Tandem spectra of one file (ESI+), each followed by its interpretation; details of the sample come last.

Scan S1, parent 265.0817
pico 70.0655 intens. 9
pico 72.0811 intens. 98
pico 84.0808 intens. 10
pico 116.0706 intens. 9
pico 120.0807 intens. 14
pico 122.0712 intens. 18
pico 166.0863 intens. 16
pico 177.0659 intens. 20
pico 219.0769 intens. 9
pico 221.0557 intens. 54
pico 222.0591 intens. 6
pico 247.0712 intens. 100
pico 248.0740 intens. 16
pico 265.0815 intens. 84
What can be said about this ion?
Ion formula C12H13N2O5+; adduct and structure open. Confidence 0.91. tR 1.7 min.
Peak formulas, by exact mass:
- m/z 70.0655 C4H8N+
- m/z 120.0807 C8H10N+
- m/z 166.0863 C9H12NO2+ (C3HNO3 lost)
- m/z 177.0659 C9H9N2O2+ (C3H4O3 lost)
- m/z 219.0769 C11H11N2O3+ (CH2O2 lost)
- m/z 221.0557 C10H9N2O4+ (C2H4O lost)
- m/z 247.0712 C12H11N2O4+ (H2O lost)
- m/z 265.0815 precursor

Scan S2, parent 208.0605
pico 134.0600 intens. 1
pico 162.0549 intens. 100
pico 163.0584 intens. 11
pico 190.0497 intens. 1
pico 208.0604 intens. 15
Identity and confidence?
Ion C10H10NO4+, likely [M+H]+ of C10H9NO4; structure open. Confidence 0.97. tR 1.5 min.
Peak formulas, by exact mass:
- m/z 162.0549 C9H8NO2+ (CH2O2 lost)
- m/z 208.0604 precursor

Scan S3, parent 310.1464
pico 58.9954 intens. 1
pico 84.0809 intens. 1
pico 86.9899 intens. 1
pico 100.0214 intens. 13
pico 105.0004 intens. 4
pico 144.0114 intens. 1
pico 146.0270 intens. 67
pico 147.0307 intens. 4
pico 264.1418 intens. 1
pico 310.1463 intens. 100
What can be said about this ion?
Level 4: C16H23NO3S | [M+H]+. tR 1.7 min.
Peak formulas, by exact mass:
- m/z 100.0214 C4H6NS+
- m/z 105.0004 C3H5O2S+
- m/z 146.0270 C5H8NO2S+
- m/z 310.1463 precursor

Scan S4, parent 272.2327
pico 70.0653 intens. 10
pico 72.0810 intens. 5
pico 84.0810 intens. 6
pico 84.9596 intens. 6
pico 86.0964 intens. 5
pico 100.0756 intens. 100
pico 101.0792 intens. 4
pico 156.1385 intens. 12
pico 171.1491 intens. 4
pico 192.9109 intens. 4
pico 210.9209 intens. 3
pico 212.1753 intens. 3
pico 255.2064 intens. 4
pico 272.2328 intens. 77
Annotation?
Ion C14H30N3O2+, likely [M+H]+ of C14H29N3O2; structure open. Confidence 0.89. tR 1.3 min.
Peak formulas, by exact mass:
- m/z 70.0653 C4H8N+
- m/z 72.0810 C4H10N+
- m/z 84.0810 C5H10N+
- m/z 86.0964 C5H12N+
- m/z 100.0756 C5H10NO+
- m/z 156.1385 C9H18NO+
- m/z 171.1491 C9H19N2O+
- m/z 272.2328 precursor

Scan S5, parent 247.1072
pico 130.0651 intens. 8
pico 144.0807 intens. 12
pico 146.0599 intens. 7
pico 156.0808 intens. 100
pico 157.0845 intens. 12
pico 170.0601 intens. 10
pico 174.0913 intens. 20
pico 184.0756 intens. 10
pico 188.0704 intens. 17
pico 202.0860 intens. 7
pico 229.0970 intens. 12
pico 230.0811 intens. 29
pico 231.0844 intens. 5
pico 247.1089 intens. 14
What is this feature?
Ion C13H15N2O3+, likely [M+H]+ of C13H14N2O3; structure open. Confidence 0.95. tR 1.5 min.
Possible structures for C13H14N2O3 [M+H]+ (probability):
- 0.43 O=C(O)C1Cc2c([nH]c3ccccc23)C(CO)N1
- 0.04 2-amino-5-(1H-indol-3-yl)-4-oxopentanoic acid, NC(CC(=O)Cc1c[nH]c2ccccc12)C(=O)O
- 0.53 other
Peak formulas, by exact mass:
- m/z 130.0651 C9H8N+
- m/z 144.0807 C10H10N+
- m/z 146.0599 C9H8NO+
- m/z 156.0808 C11H10N+ (C2H5NO3 lost)
- m/z 170.0601 C11H8NO+ (C2H7NO2 lost)
- m/z 174.0913 C11H12NO+ (C2H3NO2 lost)
- m/z 184.0756 C12H10NO+ (CH5NO2 lost)
- m/z 188.0704 C11H10NO2+ (C2H5NO lost)
- m/z 202.0860 C12H12NO2+ (CH3NO lost)
- m/z 229.0970 C13H13N2O2+ (H2O lost)
- m/z 230.0811 C13H12NO3+ (NH3 lost)
- m/z 247.1089 precursor

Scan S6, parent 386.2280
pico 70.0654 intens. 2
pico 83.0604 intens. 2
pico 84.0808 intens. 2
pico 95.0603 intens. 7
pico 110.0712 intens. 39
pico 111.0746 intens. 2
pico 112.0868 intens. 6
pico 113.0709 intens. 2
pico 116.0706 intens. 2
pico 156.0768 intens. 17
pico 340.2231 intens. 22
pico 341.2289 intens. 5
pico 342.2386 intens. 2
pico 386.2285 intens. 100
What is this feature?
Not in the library, but it fragments like a known compound (CCCCCC(C)NC(Cc1cnc[nH]1)C(=O)O) offset by +132.0423 = +C5H8O4. Formula C18H31N3O6, [M+H]+. The scaffold is a hypothesis. tR 1.5 min.
Peak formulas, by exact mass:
- m/z 83.0604 C4H7N2+
- m/z 95.0603 C5H7N2+
- m/z 110.0712 C5H8N3+
- m/z 112.0868 C5H10N3+
- m/z 156.0768 C6H10N3O2+
- m/z 340.2231 C17H30N3O4+ (CH2O2 lost)
- m/z 342.2386 C17H32N3O4+ (CO2 lost)
- m/z 386.2285 precursor

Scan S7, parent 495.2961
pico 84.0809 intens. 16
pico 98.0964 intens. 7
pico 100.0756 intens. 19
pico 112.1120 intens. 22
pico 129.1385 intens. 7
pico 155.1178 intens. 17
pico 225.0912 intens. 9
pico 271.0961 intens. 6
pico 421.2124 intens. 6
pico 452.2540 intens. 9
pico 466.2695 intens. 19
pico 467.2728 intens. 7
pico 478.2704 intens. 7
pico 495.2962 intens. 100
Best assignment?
Ion C28H39N4O4+, likely [M+H]+ of C28H38N4O4; structure open. Likely class: Macrolactams. Confidence 0.97. tR 2.0 min.
Possible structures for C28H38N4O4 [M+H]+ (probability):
- 0.18 O=C1CC2NCCCNCCCCN(CCCN1)C(=O)CCc1ccc(O)c(c1)Oc1ccc2cc1 (in silico)
- 0.82 other
Peak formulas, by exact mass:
- m/z 84.0809 C5H10N+
- m/z 98.0964 C6H12N+
- m/z 100.0756 C5H10NO+
- m/z 112.1120 C7H14N+
- m/z 129.1385 C7H17N2+
- m/z 155.1178 C8H15N2O+
- m/z 225.0912 C15H13O2+
- m/z 421.2124 C25H29N2O4+ (C3H10N2 lost)
- m/z 452.2540 C26H34N3O4+ (C2H5N lost)
- m/z 466.2695 C27H36N3O4+ (CH3N lost)
- m/z 478.2704 C28H36N3O4+ (NH3 lost)
- m/z 495.2962 precursor

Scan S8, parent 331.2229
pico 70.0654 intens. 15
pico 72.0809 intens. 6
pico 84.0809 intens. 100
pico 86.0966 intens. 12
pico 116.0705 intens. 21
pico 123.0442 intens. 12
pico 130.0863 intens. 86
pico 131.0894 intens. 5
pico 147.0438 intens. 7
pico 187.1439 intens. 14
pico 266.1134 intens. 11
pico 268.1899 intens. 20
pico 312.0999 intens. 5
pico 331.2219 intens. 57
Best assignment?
Ion C16H31N2O5+, likely [M+H]+ of C16H30N2O5; structure open. Likely class: Carboxylic acids and derivatives. Confidence 0.93. tR 1.3 min.
Possible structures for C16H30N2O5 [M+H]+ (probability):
- 0.12 NC(CCCCNC(=O)CCCCCCCCC(=O)O)C(=O)O (in silico)
- 0.07 NCCCCC(NC(=O)CCCCCCCCC(=O)O)C(=O)O (in silico)
- 0.81 other
Peak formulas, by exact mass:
- m/z 70.0654 C4H8N+
- m/z 72.0809 C4H10N+
- m/z 84.0809 C5H10N+
- m/z 86.0966 C5H12N+
- m/z 116.0705 C5H10NO2+
- m/z 123.0442 C7H7O2+
- m/z 130.0863 C6H12NO2+
- m/z 147.0438 C9H7O2+
- m/z 187.1439 C9H19N2O2+
- m/z 268.1899 C15H26NO3+ (CH5NO2 lost)
- m/z 331.2219 precursor

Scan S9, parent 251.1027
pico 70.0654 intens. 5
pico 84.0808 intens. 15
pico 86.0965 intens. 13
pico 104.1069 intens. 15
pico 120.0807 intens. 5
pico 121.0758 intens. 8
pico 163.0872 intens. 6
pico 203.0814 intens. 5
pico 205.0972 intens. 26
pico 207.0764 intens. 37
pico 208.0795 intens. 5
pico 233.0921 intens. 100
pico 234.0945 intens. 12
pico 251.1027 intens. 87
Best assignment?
Ion formula C12H15N2O4+; adduct and structure open. Confidence 0.96. tR 1.4 min.
Peak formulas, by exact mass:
- m/z 70.0654 C4H8N+
- m/z 84.0808 C5H10N+
- m/z 120.0807 C8H10N+
- m/z 121.0758 C7H9N2+
- m/z 163.0872 C9H11N2O+ (C3H4O3 lost)
- m/z 203.0814 C11H11N2O2+ (CH4O2 lost)
- m/z 205.0972 C11H13N2O2+ (CH2O2 lost)
- m/z 207.0764 C10H11N2O3+ (C2H4O lost)
- m/z 233.0921 C12H13N2O3+ (H2O lost)
- m/z 251.1027 precursor

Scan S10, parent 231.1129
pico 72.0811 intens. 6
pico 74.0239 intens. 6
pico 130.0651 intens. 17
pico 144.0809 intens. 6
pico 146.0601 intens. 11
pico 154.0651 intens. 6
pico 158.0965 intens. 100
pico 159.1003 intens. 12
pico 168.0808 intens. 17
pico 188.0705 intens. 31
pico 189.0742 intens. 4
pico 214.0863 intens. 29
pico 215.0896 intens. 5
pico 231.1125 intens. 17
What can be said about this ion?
Level 2: Tetrahydroharman-3-carboxylic acid | C13H14N2O2 | [M+H]+ | CC1NC(C(=O)O)Cc2c1[nH]c1ccccc21. Compound class: Alkaloids and derivatives > Harmala alkaloids. tR 1.7 min.
Peak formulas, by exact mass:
- m/z 74.0239 C2H4NO2+
- m/z 130.0651 C9H8N+ indolylmethyl (quinolinium)
- m/z 144.0809 C10H10N+ (C3H5NO2 lost)
- m/z 146.0601 C9H8NO+ (C4H7NO lost)
- m/z 154.0651 C11H8N+ (C2H7NO2 lost)
- m/z 158.0965 C11H12N+ (C2H3NO2 lost)
- m/z 168.0808 C12H10N+ (CH5NO2 lost)
- m/z 188.0705 C11H10NO2+ (C2H5N lost)
- m/z 214.0863 C13H12NO2+ (NH3 lost)
- m/z 231.1125 precursor

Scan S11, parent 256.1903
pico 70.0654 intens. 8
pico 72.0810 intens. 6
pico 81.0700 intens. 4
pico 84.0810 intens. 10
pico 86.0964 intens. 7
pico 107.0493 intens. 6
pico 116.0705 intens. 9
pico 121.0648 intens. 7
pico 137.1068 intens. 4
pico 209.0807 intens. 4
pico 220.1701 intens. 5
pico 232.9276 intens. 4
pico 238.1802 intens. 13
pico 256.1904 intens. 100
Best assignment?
Ion formula C14H26NO3+; adduct and structure open. Confidence 0.99. tR 1.9 min.
Peak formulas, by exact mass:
- m/z 70.0654 C4H8N+
- m/z 72.0810 C4H10N+
- m/z 81.0700 C6H9+
- m/z 84.0810 C5H10N+
- m/z 86.0964 C5H12N+
- m/z 107.0493 C7H7O+
- m/z 116.0705 C5H10NO2+
- m/z 121.0648 C8H9O+
- m/z 220.1701 C14H22NO+ (2 H2O lost)
- m/z 238.1802 C14H24NO2+ (H2O lost)
- m/z 256.1904 precursor

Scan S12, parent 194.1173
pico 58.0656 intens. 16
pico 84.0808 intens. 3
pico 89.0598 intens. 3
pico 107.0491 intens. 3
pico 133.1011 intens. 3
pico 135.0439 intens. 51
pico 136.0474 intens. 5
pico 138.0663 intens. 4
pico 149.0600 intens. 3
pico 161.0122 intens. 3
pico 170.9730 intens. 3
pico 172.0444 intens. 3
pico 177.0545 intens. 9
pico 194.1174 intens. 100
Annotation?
Ion formula C11H16NO2+; adduct and structure open. Confidence 1.00. tR 1.5 min.
Possible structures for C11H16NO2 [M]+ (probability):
- 0.30 (4-carboxyphenyl)methyl-trimethylazanium, C[N+](C)(C)Cc1ccc(C(=O)O)cc1
- 0.04 (3-carboxyphenyl)methyl-trimethylazanium, C[N+](C)(C)Cc1cccc(C(=O)O)c1
- 0.66 other
Peak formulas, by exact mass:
- m/z 58.0656 C3H8N+
- m/z 84.0808 C5H10N+
- m/z 107.0491 C7H7O+ (C4H9NO lost)
- m/z 133.1011 C10H13+ (CH3NO2 lost)
- m/z 135.0439 C8H7O2+ (C3H9N lost)
- m/z 149.0600 C9H9O2+ (C2H7N lost)
- m/z 194.1174 precursor

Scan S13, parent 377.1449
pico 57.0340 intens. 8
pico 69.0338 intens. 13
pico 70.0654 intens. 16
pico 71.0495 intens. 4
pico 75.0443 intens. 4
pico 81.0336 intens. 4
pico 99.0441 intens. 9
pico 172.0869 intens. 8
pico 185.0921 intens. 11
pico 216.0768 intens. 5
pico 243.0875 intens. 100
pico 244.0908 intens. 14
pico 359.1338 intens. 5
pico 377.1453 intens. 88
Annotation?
Formula C17H20N4O6, ion [M+H]+. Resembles Riboflavin (Cc1cc2nc3c(=O)[nH]c(=O)nc-3n(CC(O)C(O)C(O)CO)c2cc1C) but not peak for peak; possibly an isomer. Compound class: Organoheterocyclic compounds / Pteridines and derivatives. tR 2.0 min.
Peak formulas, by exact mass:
- m/z 57.0340 C3H5O+
- m/z 69.0338 C4H5O+
- m/z 71.0495 C4H7O+
- m/z 75.0443 C3H7O2+
- m/z 81.0336 C5H5O+
- m/z 99.0441 C5H7O2+
- m/z 172.0869 C10H10N3+
- m/z 216.0768 C11H10N3O2+
- m/z 359.1338 C17H19N4O5+ (H2O lost)
- m/z 377.1453 precursor

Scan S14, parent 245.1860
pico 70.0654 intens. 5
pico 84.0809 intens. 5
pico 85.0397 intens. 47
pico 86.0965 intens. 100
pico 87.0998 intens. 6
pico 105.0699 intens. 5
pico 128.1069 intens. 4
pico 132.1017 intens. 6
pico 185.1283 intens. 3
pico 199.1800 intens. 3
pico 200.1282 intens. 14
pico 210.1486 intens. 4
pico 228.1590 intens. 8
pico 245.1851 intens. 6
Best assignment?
Ion C12H25N2O3+, likely [M+H]+ of C12H24N2O3; structure open. Likely class: Carboxylic acids and derivatives. Confidence 0.96. tR 1.7 min.
Possible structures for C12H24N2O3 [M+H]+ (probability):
- 0.07 H-Leu-Ile-OH, CCC(C)C(NC(=O)C(N)CC(C)C)C(=O)O
- 0.05 Leucylleucine, CC(C)CC(N)C(=O)NC(CC(C)C)C(=O)O
- 0.88 other
Peak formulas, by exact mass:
- m/z 70.0654 C4H8N+
- m/z 84.0809 C5H10N+
- m/z 85.0397 C3H5N2O+
- m/z 86.0965 C5H12N+
- m/z 105.0699 C8H9+
- m/z 128.1069 C7H14NO+
- m/z 132.1017 C6H14NO2+
- m/z 200.1282 C10H18NO3+ (C2H7N lost)
- m/z 210.1486 C12H20NO2+ (H2O + NH3 lost)
- m/z 228.1590 C12H22NO3+ (NH3 lost)
- m/z 245.1851 precursor

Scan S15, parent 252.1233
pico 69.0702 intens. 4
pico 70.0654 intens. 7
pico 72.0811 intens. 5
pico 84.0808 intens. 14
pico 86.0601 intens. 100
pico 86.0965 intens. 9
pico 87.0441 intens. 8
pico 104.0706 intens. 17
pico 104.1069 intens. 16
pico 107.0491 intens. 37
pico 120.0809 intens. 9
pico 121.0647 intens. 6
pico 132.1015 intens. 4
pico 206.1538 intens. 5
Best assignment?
Ion C13H18NO4+, likely [M+H]+ of C13H17NO4; structure open. Likely class: Carboxylic acids and derivatives. Confidence 0.98. tR 1.8 min.
Possible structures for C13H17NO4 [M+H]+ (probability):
- 0.17 O=C(O)CCCNC(=O)CCc1ccc(O)cc1 (in silico)
- 0.83 other
Peak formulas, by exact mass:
- m/z 69.0702 C5H9+
- m/z 70.0654 C4H8N+
- m/z 72.0811 C4H10N+
- m/z 84.0808 C5H10N+
- m/z 86.0601 C4H8NO+
- m/z 86.0965 C5H12N+
- m/z 87.0441 C4H7O2+
- m/z 104.0706 C4H10NO2+
- m/z 104.1069 C5H14NO+
- m/z 107.0491 C7H7O+
- m/z 120.0809 C8H10N+
- m/z 121.0647 C8H9O+
- m/z 132.1015 C6H14NO2+

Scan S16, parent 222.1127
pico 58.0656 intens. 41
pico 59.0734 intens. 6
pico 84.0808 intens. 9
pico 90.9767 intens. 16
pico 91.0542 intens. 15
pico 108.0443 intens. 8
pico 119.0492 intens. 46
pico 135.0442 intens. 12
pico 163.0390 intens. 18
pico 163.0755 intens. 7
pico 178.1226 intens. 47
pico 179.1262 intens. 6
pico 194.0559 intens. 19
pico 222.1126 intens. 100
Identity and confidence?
Ion formula C12H16NO3+; adduct and structure open. Confidence 1.00. tR 1.4 min.
Possible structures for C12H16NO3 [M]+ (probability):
- 0.09 C[N+](C)(C)CC(=O)c1ccc(C(=O)O)cc1 (in silico)
- 0.07 C[N+](C)(C)C(C(=O)O)C(=O)c1ccccc1 (in silico)
- 0.84 other
Peak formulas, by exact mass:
- m/z 58.0656 C3H8N+
- m/z 84.0808 C5H10N+
- m/z 91.0542 C7H7+
- m/z 108.0443 C6H6NO+
- m/z 119.0492 C8H7O+
- m/z 135.0442 C8H7O2+ (C4H9NO lost)
- m/z 163.0390 C9H7O3+ (C3H9N lost)
- m/z 163.0755 C10H11O2+ (C2H5NO lost)
- m/z 178.1226 C11H16NO+ (CO2 lost)
- m/z 222.1126 precursor

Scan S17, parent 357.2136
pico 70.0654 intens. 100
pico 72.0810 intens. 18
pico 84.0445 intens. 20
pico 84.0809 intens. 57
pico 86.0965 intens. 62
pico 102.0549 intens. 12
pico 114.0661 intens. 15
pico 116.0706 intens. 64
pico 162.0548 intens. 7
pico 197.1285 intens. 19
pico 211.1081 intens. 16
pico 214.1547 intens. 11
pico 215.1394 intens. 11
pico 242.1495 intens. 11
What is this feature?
Ion C16H29N4O5+, likely [M+H]+ of C16H28N4O5; structure open. Likely class: Carboxylic acids and derivatives. Confidence 0.95. tR 1.5 min.
Possible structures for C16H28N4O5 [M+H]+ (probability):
- 0.14 Gln-Ile-Pro, CCC(C)C(NC(=O)C(N)CCC(N)=O)C(=O)N1CCCC1C(=O)O
- 0.08 Gln-Leu-Pro, CC(C)CC(NC(=O)C(N)CCC(N)=O)C(=O)N1CCCC1C(=O)O
- 0.78 other
Peak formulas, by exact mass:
- m/z 70.0654 C4H8N+
- m/z 72.0810 C4H10N+
- m/z 84.0445 C4H6NO+
- m/z 84.0809 C5H10N+
- m/z 86.0965 C5H12N+
- m/z 102.0549 C4H8NO2+
- m/z 114.0661 C4H8N3O+
- m/z 116.0706 C5H10NO2+
- m/z 162.0548 C9H8NO2+
- m/z 197.1285 C10H17N2O2+
- m/z 211.1081 C10H15N2O3+
- m/z 214.1547 C10H20N3O2+
- m/z 215.1394 C10H19N2O3+
- m/z 242.1495 C11H20N3O3+

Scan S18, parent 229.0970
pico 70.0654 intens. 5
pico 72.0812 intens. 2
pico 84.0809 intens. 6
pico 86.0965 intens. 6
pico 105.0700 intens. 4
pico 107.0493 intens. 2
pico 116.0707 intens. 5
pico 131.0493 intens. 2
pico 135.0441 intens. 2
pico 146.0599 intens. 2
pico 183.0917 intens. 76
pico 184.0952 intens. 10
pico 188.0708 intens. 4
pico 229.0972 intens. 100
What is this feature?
Ion formula probably C13H13N2O2+. Confidence 0.76. tR 1.9 min.
Peak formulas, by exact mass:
- m/z 70.0654 C4H8N+
- m/z 105.0700 C8H9+
- m/z 183.0917 C12H11N2+ (CH2O2 lost)
- m/z 188.0708 C11H10NO2+ (C2H3N lost)
- m/z 229.0972 precursor

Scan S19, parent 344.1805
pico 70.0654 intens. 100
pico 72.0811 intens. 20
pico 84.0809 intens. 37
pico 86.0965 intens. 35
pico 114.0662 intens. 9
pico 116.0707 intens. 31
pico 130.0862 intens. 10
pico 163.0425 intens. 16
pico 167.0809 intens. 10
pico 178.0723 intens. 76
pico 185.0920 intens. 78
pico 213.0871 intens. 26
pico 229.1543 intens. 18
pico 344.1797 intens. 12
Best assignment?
Ion C15H26N3O6+, likely [M+H]+ of C15H25N3O6; structure open. Confidence 0.94. tR 1.4 min.
Possible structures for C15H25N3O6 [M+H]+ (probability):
- 0.10 Asp-Pro-Ile, CCC(C)C(NC(=O)C1CCCN1C(=O)C(N)CC(=O)O)C(=O)O
- 0.90 other
Peak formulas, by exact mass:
- m/z 70.0654 C4H8N+
- m/z 72.0811 C4H10N+
- m/z 84.0809 C5H10N+
- m/z 86.0965 C5H12N+
- m/z 114.0662 C4H8N3O+
- m/z 116.0707 C5H10NO2+
- m/z 130.0862 C6H12NO2+
- m/z 167.0809 C8H11N2O2+
- m/z 185.0920 C8H13N2O3+
- m/z 213.0871 C9H13N2O4+
- m/z 229.1543 C11H21N2O3+
- m/z 344.1797 precursor

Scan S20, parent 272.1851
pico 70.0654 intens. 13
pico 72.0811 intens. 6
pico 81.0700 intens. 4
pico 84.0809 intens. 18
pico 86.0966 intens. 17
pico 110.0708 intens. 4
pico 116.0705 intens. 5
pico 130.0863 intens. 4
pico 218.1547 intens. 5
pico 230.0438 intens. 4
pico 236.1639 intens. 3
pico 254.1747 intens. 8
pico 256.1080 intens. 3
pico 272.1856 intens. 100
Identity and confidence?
Ion formula C14H26NO4+; adduct and structure open. Likely class: Carboxylic acids and derivatives. Confidence 0.99. tR 1.6 min.
Peak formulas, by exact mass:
- m/z 70.0654 C4H8N+
- m/z 72.0811 C4H10N+
- m/z 81.0700 C6H9+
- m/z 84.0809 C5H10N+
- m/z 86.0966 C5H12N+
- m/z 116.0705 C5H10NO2+
- m/z 130.0863 C6H12NO2+
- m/z 218.1547 C14H20NO+ (3 H2O lost)
- m/z 236.1639 C14H22NO2+ (2 H2O lost)
- m/z 254.1747 C14H24NO3+ (H2O lost)
- m/z 272.1856 precursor

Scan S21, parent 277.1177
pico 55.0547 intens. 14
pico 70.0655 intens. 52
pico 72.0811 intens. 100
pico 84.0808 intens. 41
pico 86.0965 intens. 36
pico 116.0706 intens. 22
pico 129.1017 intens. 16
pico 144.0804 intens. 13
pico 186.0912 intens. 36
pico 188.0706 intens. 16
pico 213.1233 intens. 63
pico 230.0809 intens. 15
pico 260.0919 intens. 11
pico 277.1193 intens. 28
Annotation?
Ion C14H17N2O4+, likely [M+H]+ of C14H16N2O4; structure open. Confidence 0.91. tR 1.7 min.
Peak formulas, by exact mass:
- m/z 55.0547 C4H7+
- m/z 70.0655 C4H8N+
- m/z 72.0811 C4H10N+
- m/z 84.0808 C5H10N+
- m/z 86.0965 C5H12N+
- m/z 116.0706 C5H10NO2+
- m/z 129.1017 C6H13N2O+
- m/z 144.0804 C10H10N+
- m/z 186.0912 C12H12NO+ (C2H5NO3 lost)
- m/z 188.0706 C11H10NO2+ (C3H7NO2 lost)
- m/z 230.0809 C13H12NO3+ (CH5NO lost)
- m/z 260.0919 C14H14NO4+ (NH3 lost)
- m/z 277.1193 precursor

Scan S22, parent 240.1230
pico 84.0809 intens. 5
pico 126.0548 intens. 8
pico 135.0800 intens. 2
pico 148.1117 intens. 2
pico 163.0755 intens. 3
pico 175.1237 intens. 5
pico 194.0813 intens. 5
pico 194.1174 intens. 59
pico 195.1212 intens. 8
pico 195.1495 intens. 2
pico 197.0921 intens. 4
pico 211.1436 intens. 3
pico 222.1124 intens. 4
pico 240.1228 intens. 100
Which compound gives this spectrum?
Ion C12H18NO4+, likely [M+H]+ of C12H17NO4; structure open. Likely class: Carboxylic acids and derivatives. Confidence 0.97. tR 1.9 min.
Peak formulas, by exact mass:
- m/z 84.0809 C5H10N+
- m/z 126.0548 C6H8NO2+
- m/z 163.0755 C10H11O2+ (C2H7NO2 lost)
- m/z 194.0813 C10H12NO3+ (C2H6O lost)
- m/z 194.1174 C11H16NO2+ (CH2O2 lost)
- m/z 222.1124 C12H16NO3+ (H2O lost)
- m/z 240.1228 precursor

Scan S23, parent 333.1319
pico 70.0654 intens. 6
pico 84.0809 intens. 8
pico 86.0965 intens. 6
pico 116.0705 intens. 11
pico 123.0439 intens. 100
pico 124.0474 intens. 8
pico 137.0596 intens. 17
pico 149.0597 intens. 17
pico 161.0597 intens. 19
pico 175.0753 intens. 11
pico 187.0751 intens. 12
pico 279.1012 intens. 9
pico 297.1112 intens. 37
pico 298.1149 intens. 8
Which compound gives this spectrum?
Ion C18H21O6+, likely [M+H]+ of C18H20O6; structure open. Confidence 0.98. tR 2.0 min.
Peak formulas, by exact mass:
- m/z 123.0439 C7H7O2+
- m/z 137.0596 C8H9O2+
- m/z 149.0597 C9H9O2+
- m/z 161.0597 C10H9O2+
- m/z 175.0753 C11H11O2+
- m/z 187.0751 C12H11O2+
- m/z 279.1012 C18H15O3+ (3 H2O lost)
- m/z 297.1112 C18H17O4+ (2 H2O lost)

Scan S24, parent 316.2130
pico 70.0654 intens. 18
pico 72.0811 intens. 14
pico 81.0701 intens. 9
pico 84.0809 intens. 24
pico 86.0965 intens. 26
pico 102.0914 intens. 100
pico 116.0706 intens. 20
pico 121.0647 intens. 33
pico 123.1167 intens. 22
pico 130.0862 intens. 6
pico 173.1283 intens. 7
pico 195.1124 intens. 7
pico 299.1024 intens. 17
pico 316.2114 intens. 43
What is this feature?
Ion C16H30NO5+, likely [M+H]+ of C16H29NO5; structure open. Likely class: Fatty Acyls. Confidence 0.90. tR 1.7 min.
Possible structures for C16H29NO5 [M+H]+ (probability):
- 0.10 COC(=O)CCC(=O)OCCN1C(C)(C)CC(O)CC1(C)C
- 0.04 CC1(C)CC(OC(=O)CCCC(=O)O)CC(C)(C)N1CCO (in silico)
- 0.04 COC(=O)CCC(=O)OC1CC(C)(C)N(CCO)C(C)(C)C1 (in silico)
- 0.82 other
Peak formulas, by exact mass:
- m/z 70.0654 C4H8N+
- m/z 72.0811 C4H10N+
- m/z 81.0701 C6H9+
- m/z 84.0809 C5H10N+
- m/z 86.0965 C5H12N+
- m/z 102.0914 C5H12NO+
- m/z 116.0706 C5H10NO2+
- m/z 121.0647 C8H9O+
- m/z 123.1167 C9H15+
- m/z 130.0862 C6H12NO2+
- m/z 316.2114 precursor

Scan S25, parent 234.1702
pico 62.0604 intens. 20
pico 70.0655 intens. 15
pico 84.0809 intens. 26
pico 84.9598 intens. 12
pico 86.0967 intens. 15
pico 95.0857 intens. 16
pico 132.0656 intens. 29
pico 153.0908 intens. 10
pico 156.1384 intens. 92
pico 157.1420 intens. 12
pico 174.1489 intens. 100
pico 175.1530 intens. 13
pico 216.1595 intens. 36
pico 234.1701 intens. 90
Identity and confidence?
Ion formula C11H24NO4+; adduct and structure open. Confidence 0.99. tR 1.7 min.
Peak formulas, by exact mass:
- m/z 62.0604 C2H8NO+
- m/z 70.0655 C4H8N+
- m/z 84.0809 C5H10N+
- m/z 86.0967 C5H12N+
- m/z 95.0857 C7H11+
- m/z 132.0656 C5H10NO3+
- m/z 153.0908 C9H13O2+ (C2H11NO2 lost)
- m/z 156.1384 C9H18NO+ (C2H6O3 lost)
- m/z 174.1489 C9H20NO2+ (C2H4O2 lost)
- m/z 216.1595 C11H22NO3+ (H2O lost)
- m/z 234.1701 precursor

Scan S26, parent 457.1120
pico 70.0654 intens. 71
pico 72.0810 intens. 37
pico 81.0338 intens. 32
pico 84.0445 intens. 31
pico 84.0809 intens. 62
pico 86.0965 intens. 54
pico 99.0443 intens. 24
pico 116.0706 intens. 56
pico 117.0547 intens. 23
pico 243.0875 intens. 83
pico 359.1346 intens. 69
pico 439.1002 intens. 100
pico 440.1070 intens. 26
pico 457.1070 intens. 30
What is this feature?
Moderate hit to flavin mononucleotide, Cc1cc2nc3c(=O)[nH]c(=O)nc-3n(CC(O)C(O)C(O)COP(=O)(O)O)c2cc1C; C17H21N4O9P as [M+H]+. The formula is firmer than the structure. Compound class: Nucleosides, nucleotides, and analogues > Flavin nucleotides. tR 1.8 min.
Peak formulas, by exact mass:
- m/z 70.0654 C4H8N+
- m/z 72.0810 C4H10N+
- m/z 81.0338 C5H5O+
- m/z 84.0809 C5H10N+
- m/z 99.0443 C5H7O2+
- m/z 116.0706 C5H10NO2+
- m/z 117.0547 C5H9O3+
- m/z 359.1346 C17H19N4O5+ (H3PO4 lost)
- m/z 439.1002 C17H20N4O8P+ (H2O lost)
- m/z 440.1070 C17H21N4O8P+•
- m/z 457.1070 precursor

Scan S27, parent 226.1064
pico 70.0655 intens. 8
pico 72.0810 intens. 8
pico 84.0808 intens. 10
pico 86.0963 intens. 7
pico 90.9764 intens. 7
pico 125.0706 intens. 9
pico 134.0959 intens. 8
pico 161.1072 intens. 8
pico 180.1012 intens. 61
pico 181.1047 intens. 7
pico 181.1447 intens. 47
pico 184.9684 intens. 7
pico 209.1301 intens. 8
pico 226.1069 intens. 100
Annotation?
Ion C11H16NO4+, likely [M+H]+ of C11H15NO4; structure open. Confidence 0.96. tR 1.3 min.
Peak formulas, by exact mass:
- m/z 70.0655 C4H8N+
- m/z 72.0810 C4H10N+
- m/z 84.0808 C5H10N+
- m/z 86.0963 C5H12N+
- m/z 134.0959 C9H12N+ (C2H4O4 lost)
- m/z 180.1012 C10H14NO2+ (CH2O2 lost)
- m/z 226.1069 precursor

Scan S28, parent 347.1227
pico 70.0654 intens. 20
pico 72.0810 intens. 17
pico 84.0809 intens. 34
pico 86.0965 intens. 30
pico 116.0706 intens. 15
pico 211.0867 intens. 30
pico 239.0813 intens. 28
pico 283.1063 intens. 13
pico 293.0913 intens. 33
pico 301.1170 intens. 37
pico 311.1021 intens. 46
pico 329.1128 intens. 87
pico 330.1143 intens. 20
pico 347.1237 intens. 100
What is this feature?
Ion formula probably C17H19N2O6+. Confidence 0.80. tR 1.8 min.
Peak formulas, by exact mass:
- m/z 70.0654 C4H8N+
- m/z 72.0810 C4H10N+
- m/z 84.0809 C5H10N+
- m/z 86.0965 C5H12N+
- m/z 116.0706 C5H10NO2+
- m/z 211.0867 C13H11N2O+
- m/z 239.0813 C14H11N2O2+
- m/z 283.1063 C16H15N2O3+ (CH2O2 + H2O lost)
- m/z 293.0913 C17H13N2O3+ (3 H2O lost)
- m/z 301.1170 C16H17N2O4+ (CH2O2 lost)
- m/z 311.1021 C17H15N2O4+ (2 H2O lost)
- m/z 329.1128 C17H17N2O5+ (H2O lost)
- m/z 347.1237 precursor

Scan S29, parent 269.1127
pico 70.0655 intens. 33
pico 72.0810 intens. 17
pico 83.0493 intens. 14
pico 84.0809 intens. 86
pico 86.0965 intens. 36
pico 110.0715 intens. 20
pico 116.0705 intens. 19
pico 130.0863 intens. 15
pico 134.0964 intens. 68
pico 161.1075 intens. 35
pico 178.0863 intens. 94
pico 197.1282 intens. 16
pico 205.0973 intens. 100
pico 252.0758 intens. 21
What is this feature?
Ion C12H17N2O5+, likely [M+H]+ of C12H16N2O5; structure open. Likely class: Carboxylic acids and derivatives. Confidence 0.74. tR 1.7 min.
Peak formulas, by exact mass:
- m/z 70.0655 C4H8N+
- m/z 72.0810 C4H10N+
- m/z 83.0493 C5H7O+
- m/z 84.0809 C5H10N+
- m/z 86.0965 C5H12N+
- m/z 116.0705 C5H10NO2+
- m/z 130.0863 C6H12NO2+
- m/z 134.0964 C9H12N+
- m/z 161.1075 C10H13N2+
- m/z 178.0863 C10H12NO2+ (C2H5NO3 lost)
- m/z 197.1282 C10H17N2O2+ (C2O3 lost)
- m/z 205.0973 C11H13N2O2+ (CH2O2 + H2O lost)

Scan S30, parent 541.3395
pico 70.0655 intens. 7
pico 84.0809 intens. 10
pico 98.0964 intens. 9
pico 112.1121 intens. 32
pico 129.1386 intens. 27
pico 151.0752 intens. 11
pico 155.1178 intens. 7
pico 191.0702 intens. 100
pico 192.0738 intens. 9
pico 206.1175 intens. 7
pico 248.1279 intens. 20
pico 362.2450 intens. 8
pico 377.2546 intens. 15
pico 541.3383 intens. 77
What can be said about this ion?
Ion C30H45N4O5+, likely [M+H]+ of C30H44N4O5; structure open. Confidence 0.90. tR 2.0 min.
Peak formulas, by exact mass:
- m/z 70.0655 C4H8N+
- m/z 84.0809 C5H10N+
- m/z 98.0964 C6H12N+
- m/z 112.1121 C7H14N+
- m/z 129.1386 C7H17N2+
- m/z 151.0752 C9H11O2+
- m/z 155.1178 C8H15N2O+
- m/z 191.0702 C11H11O3+
- m/z 206.1175 C12H16NO2+
- m/z 248.1279 C14H18NO3+
- m/z 377.2546 C20H33N4O3+
- m/z 541.3383 precursor

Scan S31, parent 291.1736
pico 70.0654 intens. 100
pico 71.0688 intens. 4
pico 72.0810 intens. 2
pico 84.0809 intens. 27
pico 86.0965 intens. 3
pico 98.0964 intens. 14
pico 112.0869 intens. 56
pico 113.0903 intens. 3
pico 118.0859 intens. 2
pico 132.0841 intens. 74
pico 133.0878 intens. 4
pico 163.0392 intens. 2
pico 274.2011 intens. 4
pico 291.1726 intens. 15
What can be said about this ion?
Ion C13H27N2O3S+, likely [M+H]+ of C13H26N2O3S; structure open. Likely class: Carboxylic acids and derivatives. Confidence 0.96. tR 1.9 min.
Peak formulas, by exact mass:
- m/z 70.0654 C4H8N+
- m/z 84.0809 C5H10N+
- m/z 98.0964 C6H12N+
- m/z 132.0841 C6H14NS+
- m/z 291.1726 precursor

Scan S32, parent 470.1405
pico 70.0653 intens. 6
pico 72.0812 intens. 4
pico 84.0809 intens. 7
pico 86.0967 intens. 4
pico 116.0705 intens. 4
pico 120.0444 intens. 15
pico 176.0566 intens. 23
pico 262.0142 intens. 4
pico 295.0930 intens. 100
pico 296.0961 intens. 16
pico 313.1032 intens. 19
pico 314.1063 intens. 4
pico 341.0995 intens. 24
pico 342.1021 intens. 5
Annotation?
Ion C20H20N7O7+, likely [M+H]+ of C20H19N7O7; structure open. Likely class: Carboxylic acids and derivatives. Confidence 0.99. tR 1.5 min.
Possible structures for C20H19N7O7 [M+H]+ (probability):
- 0.45 N=c1nc(O)c2nc(CN(C=O)c3ccc(C(=O)NC(CCC(=O)O)C(=O)O)cc3)cnc2[nH]1
- 0.55 other
Peak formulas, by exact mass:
- m/z 70.0653 C4H8N+
- m/z 84.0809 C5H10N+
- m/z 116.0705 C5H10NO2+
- m/z 120.0444 C7H6NO+
- m/z 176.0566 C7H6N5O+
- m/z 341.0995 C15H13N6O4+

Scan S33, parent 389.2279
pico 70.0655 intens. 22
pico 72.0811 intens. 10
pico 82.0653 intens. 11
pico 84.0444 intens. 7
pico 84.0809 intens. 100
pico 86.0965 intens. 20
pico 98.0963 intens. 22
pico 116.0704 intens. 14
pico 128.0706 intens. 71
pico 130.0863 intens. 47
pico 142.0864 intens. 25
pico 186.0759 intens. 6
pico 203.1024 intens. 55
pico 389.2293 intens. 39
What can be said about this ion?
Ion C18H33N2O7+, likely [M+H]+ of C18H32N2O7; structure open. Likely class: Carboxylic acids and derivatives. Confidence 0.95. tR 1.6 min.
Peak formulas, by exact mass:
- m/z 70.0655 C4H8N+
- m/z 72.0811 C4H10N+
- m/z 82.0653 C5H8N+
- m/z 84.0444 C4H6NO+
- m/z 84.0809 C5H10N+
- m/z 86.0965 C5H12N+
- m/z 98.0963 C6H12N+
- m/z 116.0704 C5H10NO2+
- m/z 128.0706 C6H10NO2+
- m/z 130.0863 C6H12NO2+
- m/z 142.0864 C7H12NO2+
- m/z 186.0759 C8H12NO4+
- m/z 203.1024 C8H15N2O4+
- m/z 389.2293 precursor

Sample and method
Source: Mus musculus
Instrument: Q Exactive
Study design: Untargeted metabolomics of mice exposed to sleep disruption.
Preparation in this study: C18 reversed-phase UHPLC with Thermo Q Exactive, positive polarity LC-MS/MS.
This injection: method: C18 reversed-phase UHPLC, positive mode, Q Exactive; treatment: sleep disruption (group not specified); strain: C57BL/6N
Dataset: ONR MouseStudy
MassIVE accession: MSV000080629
